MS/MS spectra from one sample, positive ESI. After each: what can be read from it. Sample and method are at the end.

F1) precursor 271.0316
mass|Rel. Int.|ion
92.0501|0.15|C6H6N+ (piece *c1ccc(N)cc1)
108.0439|0.17|C6H6NO+
116.0267|0.07|C3H6N3S+
156.0115|1.00|C6H6NO2S+ (piece *S(=O)(=O)c1ccc(N)cc1)
157.0144|0.04|
158.0062|0.02|
271.0327|0.40|precursor
-> sulfamethizole, C9H10N4O2S2, [M+H]+, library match (level 2). SMILES Cc1nnc(NS(=O)(=O)c2ccc(N)cc2)s1. (Benzenoids > Benzene and substituted derivatives). It comes off at 2.5 min.

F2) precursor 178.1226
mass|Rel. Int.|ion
97.9876|0.04|
117.0688|0.04|C9H9+ loss of C2H7NO
119.0492|0.23|C8H7O+ loss of C3H9N
120.0506|0.04|
122.0146|0.04|
136.9297|0.03|
140.9928|0.04|
172.9479|0.04|
178.1222|1.00|precursor
-> The ion is C11H16NO+. It comes off at 2.1 min.

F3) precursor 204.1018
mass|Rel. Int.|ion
135.1169|0.06|
174.0939|0.04|
176.0665|0.04|
176.1072|0.44|C11H14NO+ loss of CO
181.9487|0.03|
182.9844|0.06|
186.0927|0.04|
204.1009|1.00|precursor
-> C12H14NO2+; most likely C12H13NO2 as [M+H]+. No structure assigned. It comes off at 1.7 min.
Ranked candidates for C12H13NO2 [M+H]+: 1-ethyl-5,7-dimethylindole-2,3-dione, CCN1C(=O)C(=O)c2cc(C)cc(C)c21 (0.11); 3-methyl-4-(2-oxopyrrolidin-1-yl)benzaldehyde, Cc1cc(C=O)ccc1N1CCCC1=O (0.03); 5,6-diethyl-1H-indole-2,3-dione, CCc1cc2c(cc1CC)C(=O)C(=O)N2 (0.03); not listed (0.83)

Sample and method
Organism listed for the study: Homo sapiens
Mass spectrometer: maXis
Study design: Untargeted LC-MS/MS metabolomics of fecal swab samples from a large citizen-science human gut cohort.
Dataset: AmericanGut3K dataset
MassIVE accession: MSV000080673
